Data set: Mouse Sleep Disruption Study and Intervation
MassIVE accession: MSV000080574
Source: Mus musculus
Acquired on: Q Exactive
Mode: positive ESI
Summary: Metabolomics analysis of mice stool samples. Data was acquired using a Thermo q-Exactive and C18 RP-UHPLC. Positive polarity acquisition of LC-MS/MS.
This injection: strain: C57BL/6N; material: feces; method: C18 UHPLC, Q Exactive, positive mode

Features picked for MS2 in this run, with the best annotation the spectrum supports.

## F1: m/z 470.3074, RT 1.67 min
56.0501 (10, C3H6N+), 60.0449 (10, C2H6NO+), 70.0654 (82, C4H8N+), 72.0811 (74, C4H10N+), 74.0603 (10, C3H8NO+), 84.0445 (19, C4H6NO+), 84.0809 (76, C5H10N+), 86.0965 (52, C5H12N+), 110.0713 (26, C5H8N3+), 115.0867 (9, C5H11N2O+), 116.0705 (58, C5H10NO2+), 120.0810 (16, C8H10N+), 128.0705 (11, C6H10NO2+), 129.1022 (25, C6H13N2O+), 130.0864 (19), 156.0771 (10, C6H10N3O2+), 197.1282 (9, C10H17N2O2+), 215.1389 (13, C10H19N2O3+), 239.1501 (86, C11H19N4O2+), 256.1764 (31, C11H22N5O2+), 295.0934 (20), 470.3093 (100, C21H40N7O5+ (precursor))
-> Ion C21H40N7O5+, likely [M+H]+ of C21H39N7O5; structure open. Class: Polypeptides.
Candidates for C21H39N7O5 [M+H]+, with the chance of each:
  CC(C)C(N)C(=O)NC(CCCNC(=N)N)C(=O)NC(C(=O)N1CCCC1C(=O)O)C(C)C (in silico) (0.15)
  not listed (0.85)

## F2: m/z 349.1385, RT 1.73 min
70.0654 (92, C4H8N+), 72.0810 (34, C4H10N+), 84.0808 (100, C5H10N+), 86.0965 (67, C5H12N+), 110.0713 (20), 116.0706 (40, C5H10NO2+), 120.0805 (21, C8H10N+), 129.1021 (27, C6H13N2O+), 130.0863 (23), 138.0525 (17), 156.0786 (14), 173.1284 (41), 188.0703 (15, C11H10NO2+), 201.1229 (16, C9H17N2O3+), 202.0860 (13, C12H12NO2+), 229.0961 (13, C13H13N2O2+), 229.1543 (19), 249.1225 (19, C13H17N2O3+), 253.1512 (20), 331.1285 (28, C17H19N2O5+ (loss of H2O)), 332.1098 (28), 349.1381 (24, C17H21N2O6+ (precursor))
-> Ion C17H21N2O6+, likely [M+H]+ of C17H20N2O6; structure open.

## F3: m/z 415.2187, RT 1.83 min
60.0448 (4), 70.0654 (47, C4H8N+), 72.0810 (30, C4H10N+), 74.0603 (7, C3H8NO+), 84.0445 (13, C4H6NO+), 84.0809 (41, C5H10N+), 86.0965 (100, C5H12N+), 87.0997 (5), 88.0394 (4, C3H6NO2+), 102.0550 (6, C4H8NO2+), 110.0712 (10, C5H8N3+), 116.0705 (46, C5H10NO2+), 120.0810 (6, C8H10N+), 129.1021 (12, C6H13N2O+), 130.0864 (8), 136.0755 (7, C8H10NO+), 141.0658 (4, C6H9N2O2+), 159.0767 (7, C6H11N2O3+), 186.0870 (6, C7H12N3O3+), 187.0715 (14, C7H11N2O4+), 229.1549 (5, C11H21N2O3+), 300.1543 (5, C13H22N3O5+)
-> Ion C18H31N4O7+, likely [M+H]+ of C18H30N4O7; structure open.

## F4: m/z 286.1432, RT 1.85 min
55.0547 (10, C4H7+), 59.0496 (2), 69.0702 (1), 70.0654 (5, C4H8N+), 72.0810 (2), 83.0493 (5, C5H7O+), 84.0809 (6, C5H10N+), 86.0965 (8, C5H12N+), 101.0597 (16, C5H9O2+), 116.0705 (7, C5H10NO2+), 122.0601 (2, C7H8NO+), 128.1069 (4, C7H14NO+), 129.1021 (1), 130.0863 (1), 140.0707 (5, C7H10NO2+), 143.1179 (2), 148.0758 (3, C9H10NO+), 186.0913 (51, C12H12NO+), 187.0948 (8), 188.0686 (1), 240.1119 (1), 286.1434 (100, C17H20NO3+ (precursor))
-> Composition C17H20NO3+; not identified further.

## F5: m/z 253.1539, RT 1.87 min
56.0500 (3, C3H6N+), 70.0655 (8, C4H8N+), 72.0810 (5, C4H10N+), 84.0809 (22, C5H10N+), 86.0601 (12, C4H8NO+), 86.0965 (13, C5H12N+), 87.0441 (2, C4H7O2+), 101.0597 (2, C5H9O2+), 104.1071 (13, C5H14NO+), 107.0492 (6, C7H7O+), 110.0715 (4), 116.0702 (4, C5H10NO2+), 120.0808 (12, C8H10N+), 129.1021 (5, C6H13N2O+), 130.0862 (3), 132.1017 (3, C6H14NO2+), 134.0962 (3, C9H12N+), 136.0755 (3, C8H10NO+), 190.0862 (2, C11H12NO2+ (loss of C2H9NO)), 194.0813 (2, C10H12NO3+ (loss of C3H9N)), 235.1436 (3, C13H19N2O2+ (loss of H2O)), 253.1544 (100, C13H21N2O3+ (precursor))
-> Tentative composition C13H21N2O3+.

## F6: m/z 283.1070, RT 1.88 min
70.0654 (4), 84.0809 (7), 86.0965 (4), 96.0443 (12, C5H6NO+), 116.0707 (2), 118.0650 (6, C8H8N+), 144.0807 (10, C10H10N+), 146.0600 (66, C9H8NO+), 147.0635 (6), 170.0599 (3), 188.0705 (100, C11H10NO2+ (loss of C5H5NO)), 189.0739 (14), 283.1081 (7, C16H15N2O3+ (precursor))
-> Composition C16H15N2O3+; not identified further.
Candidates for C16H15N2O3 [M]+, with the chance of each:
  O=C(O)C(Cc1c[nH]c2ccccc12)[n+]1cccc(O)c1 (in silico) (0.23)
  not listed (0.77)

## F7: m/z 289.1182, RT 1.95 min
70.0654 (10, C4H8N+), 72.0810 (5, C4H10N+), 84.0808 (13, C5H10N+), 86.0964 (12, C5H12N+), 116.0705 (5, C5H10NO2+), 130.0652 (6, C9H8N+), 146.0599 (5, C9H8NO+), 168.0802 (5, C12H10N+), 170.0963 (50, C12H12N+), 171.1001 (7), 180.0807 (18, C13H10N+), 182.0962 (5, C13H12N+), 188.0706 (11, C11H10NO2+), 198.0910 (6, C13H12NO+ (loss of C2H5NO3)), 210.0913 (14, C14H12NO+ (loss of CH5NO3)), 212.0713 (4), 216.1019 (100, C13H14NO2+ (loss of C2H3NO2)), 217.1055 (14), 226.0863 (9, C14H12NO2+ (loss of CH5NO2)), 272.0911 (42, C15H14NO4+ (loss of NH3)), 273.0945 (8), 289.1175 (21, C15H17N2O4+ (precursor))
-> Ion C15H17N2O4+, likely [M+H]+ of C15H16N2O4; structure open. Class: Harmala alkaloids.
Candidates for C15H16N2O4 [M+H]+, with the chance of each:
  O=C(O)CCC1NC(C(=O)O)Cc2c1[nH]c1ccccc21 (0.50)
  O=C(O)CCC1(C(=O)O)NCCc2c1[nH]c1ccccc21 (0.05)
  not listed (0.45)

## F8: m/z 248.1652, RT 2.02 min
55.0547 (5, C4H7+), 58.0656 (5, C3H8N+), 70.0654 (3, C4H8N+), 72.0811 (3, C4H10N+), 83.0493 (2, C5H7O+), 84.0809 (10, C5H10N+), 86.0965 (3, C5H12N+), 91.0543 (2, C7H7+), 101.0597 (10, C5H9O2+), 112.1121 (8, C7H14N+), 113.0709 (4), 119.0492 (4, C8H7O+), 124.0870 (3), 147.0920 (2), 148.1120 (34, C10H14N+), 149.1167 (3), 155.1179 (13), 225.0911 (23), 226.0945 (4), 229.2024 (8), 240.1403 (5), 248.1651 (100, C15H22NO2+ (precursor))
-> Composition C15H22NO2+; not identified further.

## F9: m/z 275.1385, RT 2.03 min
55.0547 (3), 70.0654 (3), 84.0808 (47, C5H10N+), 86.0965 (3), 101.0597 (11, C5H9O2+), 112.0756 (100, C6H10NO+), 113.0789 (6), 130.0655 (9, C9H8N+), 130.0862 (73), 131.0897 (5), 140.0705 (98, C7H10NO2+), 141.0741 (7), 157.0761 (3), 158.0601 (2), 159.0916 (9, C10H11N2+), 180.0807 (3), 184.0755 (5, C12H10NO+ (loss of C3H9NO2)), 202.0861 (10, C12H12NO2+ (loss of C3H7NO)), 239.1179 (5, C15H15N2O+ (loss of 2 H2O)), 257.1281 (45, C15H17N2O2+ (loss of H2O)), 258.1317 (8), 275.1384 (18, C15H19N2O3+ (precursor))
-> Ion C15H19N2O3+, likely [M+H]+ of C15H18N2O3; structure open.
Candidates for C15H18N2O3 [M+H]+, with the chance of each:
  O=C(O)CCCCNCC(=O)c1c[nH]c2ccccc12 (in silico) (0.10)
  not listed (0.90)

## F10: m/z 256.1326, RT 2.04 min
55.0547 (16, C4H7+), 59.0496 (3, C3H7O+), 69.0703 (3, C5H9+), 70.0654 (5, C4H8N+), 72.0810 (3, C4H10N+), 81.0700 (2), 83.0492 (8, C5H7O+), 84.0809 (11, C5H10N+), 86.0965 (5, C5H12N+), 101.0597 (25, C5H9O2+), 112.0756 (6, C6H10NO+), 114.0912 (2), 116.0704 (3, C5H10NO2+), 120.0808 (2), 140.0704 (21, C7H10NO2+), 156.0808 (68, C11H10N+), 157.0845 (7), 195.0918 (2), 214.0476 (2), 232.9290 (2), 238.1073 (2), 256.1329 (100, C16H18NO2+ (precursor))
-> Ion C16H18NO2+, likely [M]+ of C16H18NO2; structure open. Class: Pyridines and derivatives.
Candidates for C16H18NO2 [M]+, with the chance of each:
  O=C(O)CCCC[n+]1ccc(-c2ccccc2)cc1 (in silico) (0.18)
  O=C(O)CCCC[n+]1cccc(-c2ccccc2)c1 (in silico) (0.03)
  not listed (0.79)

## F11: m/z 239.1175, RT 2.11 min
70.0653 (2), 84.0809 (9, C5H10N+), 120.0811 (3), 144.0807 (100, C10H10N+ (loss of C5H5NO)), 145.0841 (12), 194.1175 (2), 221.1078 (2), 222.1123 (3), 239.1176 (16, C15H15N2O+ (precursor))
-> Tentative composition C15H15N2O+.
Candidates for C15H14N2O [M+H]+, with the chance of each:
  O=c1ccccn1CCc1c[nH]c2ccccc12 (in silico) (0.11)
  1-[2-(1H-indol-3-yl)ethyl]pyrrole-2-carbaldehyde, O=Cc1cccn1CCc1c[nH]c2ccccc12 (0.05)
  not listed (0.84)

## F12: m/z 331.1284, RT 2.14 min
70.0654 (13, C4H8N+), 72.0810 (100, C4H10N+), 84.0808 (79, C5H10N+), 86.0965 (34, C5H12N+), 116.0704 (9, C5H10NO2+), 128.0704 (13, C6H10NO2+), 130.0861 (13), 149.0597 (11, C9H9O2+), 170.0597 (6, C11H8NO+), 171.1491 (68), 172.1531 (7), 173.1284 (21), 185.1644 (7), 199.1440 (28), 202.0497 (17, C11H8NO3+), 204.0654 (10, C11H10NO3+), 231.1702 (6), 240.1026 (7, C15H14NO2+ (loss of C2H5NO3)), 268.0963 (60, C16H14NO3+ (loss of CH5NO2)), 269.0997 (13), 270.1120 (12, C16H16NO3+ (loss of CH3NO2)), 331.1289 (33, C17H19N2O5+ (precursor))
-> Tentative composition C17H19N2O5+. Another ion of the same compound would help confirm this.

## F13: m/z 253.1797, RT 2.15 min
67.0545 (14, C5H7+), 69.0702 (17, C5H9+), 81.0700 (45, C6H9+), 93.0698 (19, C7H9+), 95.0854 (100, C7H11+), 97.0647 (13, C6H9O+), 107.0854 (46, C8H11+), 109.1011 (74, C8H13+), 119.0854 (36, C9H11+), 121.1010 (17, C9H13+), 123.1167 (20, C9H15+), 133.1010 (21, C10H13+), 135.1166 (21, C10H15+), 163.1480 (15), 173.1324 (21, C13H17+ (loss of C2H8O3)), 175.1480 (30, C13H19+ (loss of C2H6O3)), 189.1635 (16), 191.1428 (28, C13H19O+ (loss of C2H6O2)), 217.1587 (25, C15H21O+ (loss of 2 H2O)), 223.1692 (53), 235.1690 (77, C15H23O2+ (loss of H2O)), 236.1724 (14)
-> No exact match. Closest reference: 5-hydroxyculmorin, CC1(C)C(O)CCC2(C)C3C(O)CC2(C)C(O)C31 ([M+H-H2O]+ 237.1849), shifted by +15.9949 (+O). 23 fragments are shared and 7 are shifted. That gives C15H25O3+. The scaffold is a hypothesis.

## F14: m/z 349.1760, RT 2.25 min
69.0703 (3, C5H9+), 70.0654 (22, C4H8N+), 72.0809 (10, C4H10N+), 81.0334 (2, C5H5O+), 84.0444 (4, C4H6NO+), 84.0808 (26, C5H10N+), 86.0964 (22, C5H12N+), 110.0713 (3), 116.0704 (13, C5H10NO2+), 120.0804 (6, C8H10N+), 123.0439 (3, C7H7O2+), 129.1022 (3, C6H13N2O+), 130.0860 (6), 136.0757 (2, C8H10NO+), 149.0598 (5, C9H9O2+), 156.0767 (2), 160.0865 (2), 249.1231 (18, C13H17N2O3+), 250.1257 (2), 297.1117 (6), 309.1661 (3), 349.1757 (100, C18H25N2O5+ (precursor))
-> Composition C18H25N2O5+; not identified further. Class: Carboxylic acids and derivatives.

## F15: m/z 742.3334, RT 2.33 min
70.0654 (100, C4H8N+), 71.0688 (5), 72.0811 (17, C4H10N+), 84.0444 (14, C4H6NO+), 84.0809 (24, C5H10N+), 86.0965 (49, C5H12N+), 110.0714 (43, C5H8N3+), 116.0704 (18, C5H10NO2+), 120.0806 (16, C8H10N+), 121.0428 (6, C3H9N2OS+), 129.1019 (14, C6H13N2O+), 181.0615 (4, C8H9N2O3+), 199.1079 (12, C9H15N2O3+), 215.0478 (10), 217.1338 (56, C13H17N2O+), 218.1369 (5), 227.1028 (24, C10H15N2O4+), 232.0753 (36), 245.1290 (45, C14H17N2O2+), 329.1286 (6), 358.2100 (11), 529.2648 (4)
-> Level 4: C33H51N5O12S | [M+H]+.

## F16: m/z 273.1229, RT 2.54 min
70.0654 (6, C4H8N+), 72.0810 (4, C4H10N+), 84.0808 (93, C5H10N+), 85.0841 (4), 86.0964 (9, C5H12N+), 114.0912 (4), 132.1016 (3), 148.0754 (3), 162.0548 (22, C9H8NO2+), 232.9282 (4), 273.1227 (100, C15H17N2O3+ (precursor))
-> Composition C15H17N2O3+; not identified further.
Candidates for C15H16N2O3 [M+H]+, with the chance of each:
  N-(2-oxochromen-6-yl)piperidine-2-carboxamide, O=C(Nc1ccc2oc(=O)ccc2c1)C1CCCCN1 (0.10)
  not listed (0.90)

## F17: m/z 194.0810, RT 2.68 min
58.0656 (11, C3H8N+), 80.0496 (4, C5H6N+), 81.0700 (3), 83.0493 (4, C5H7O+), 89.0596 (4), 93.0697 (3), 106.0652 (20, C7H8N+ (loss of C3H4O3)), 107.0490 (3), 122.0964 (11, C8H12N+ (loss of C2O3)), 124.0394 (5, C6H6NO2+ (loss of C4H6O)), 132.0806 (4), 133.1010 (3), 135.0440 (40, C8H7O2+ (loss of C2H5NO)), 135.1166 (2), 136.0473 (4), 145.0284 (9, C9H5O2+ (loss of CH7NO)), 149.0598 (3), 150.0914 (100, C9H12NO+ (loss of CO2)), 151.0949 (11), 170.9730 (3), 177.0545 (17, C10H9O3+ (loss of NH3)), 194.0811 (59, C10H12NO3+ (precursor))
-> Tentative composition C10H12NO3+.

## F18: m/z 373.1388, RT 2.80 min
70.0654 (25, C4H8N+), 72.0810 (14, C4H10N+), 81.0700 (11, C6H9+), 84.0809 (62, C5H10N+), 86.0965 (35, C5H12N+), 95.0856 (11, C7H11+), 116.0707 (24, C5H10NO2+), 121.1010 (13, C9H13+), 128.0706 (14, C6H10NO2+), 130.0862 (11), 170.0600 (74, C11H8NO+), 202.0490 (9, C11H8NO3+), 204.0656 (11, C11H10NO3+), 210.1285 (25, C15H16N+), 240.1008 (9, C15H14NO2+), 268.0965 (100, C16H14NO3+), 269.0998 (18), 270.1131 (9, C16H16NO3+), 331.1288 (49, C17H19N2O5+ (loss of C2H2O)), 332.1316 (12), 355.1282 (11, C19H19N2O5+ (loss of H2O)), 373.1377 (41, C19H21N2O6+ (precursor))
-> Formula C19H20N2O6 ([M+H]+), rings plus double bonds: 11. No structure assigned.

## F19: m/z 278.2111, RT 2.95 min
55.0547 (10, C4H7+), 71.0857 (3, C5H11+), 79.0545 (3, C6H7+), 81.0700 (5, C6H9+), 83.0492 (4, C5H7O+), 84.0808 (6, C5H10N+), 86.0967 (6, C5H12N+), 93.0698 (3, C7H9+), 95.0853 (6, C7H11+), 99.0804 (5, C6H11O+), 101.0597 (13, C5H9O2+), 108.0443 (3, C6H6NO+), 109.1007 (5, C8H13+), 121.1013 (6, C9H13+), 124.0868 (17), 149.0232 (13), 156.0116 (13), 178.1588 (45, C12H20N+), 204.0437 (32), 205.1582 (7, C14H21O+ (loss of C3H7NO)), 223.1693 (7, C14H23O2+ (loss of C3H5N)), 278.2109 (100, C17H28NO2+ (precursor))
-> Composition C17H28NO2+; not identified further.

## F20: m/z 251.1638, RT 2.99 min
67.0545 (10, C5H7+), 69.0700 (14, C5H9+), 79.0542 (7, C6H7+), 81.0336 (42, C5H5O+), 81.0700 (27, C6H9+), 91.0539 (12, C7H7+), 93.0697 (12, C7H9+), 95.0491 (23, C6H7O+), 95.0855 (14, C7H11+), 104.1069 (58), 105.0698 (18, C8H9+), 119.0853 (19, C9H11+), 121.0646 (17, C8H9O+), 121.1011 (12, C9H13+), 123.1164 (12, C9H15+), 131.0858 (22, C10H11+), 147.1166 (21, C11H15+), 178.0974 (27), 187.1478 (14, C14H19+ (loss of CH2O2 + H2O)), 233.1528 (20, C15H21O2+ (loss of H2O)), 234.1600 (100, C15H22O2+•), 251.1622 (27, C15H23O3+ (precursor))
-> Composition C15H23O3+; not identified further.
Candidates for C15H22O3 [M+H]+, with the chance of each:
  11-(furan-2-yl)undec-9-enoic acid, O=C(O)CCCCCCCC=CCc1ccco1 (0.17)
  not listed (0.83)
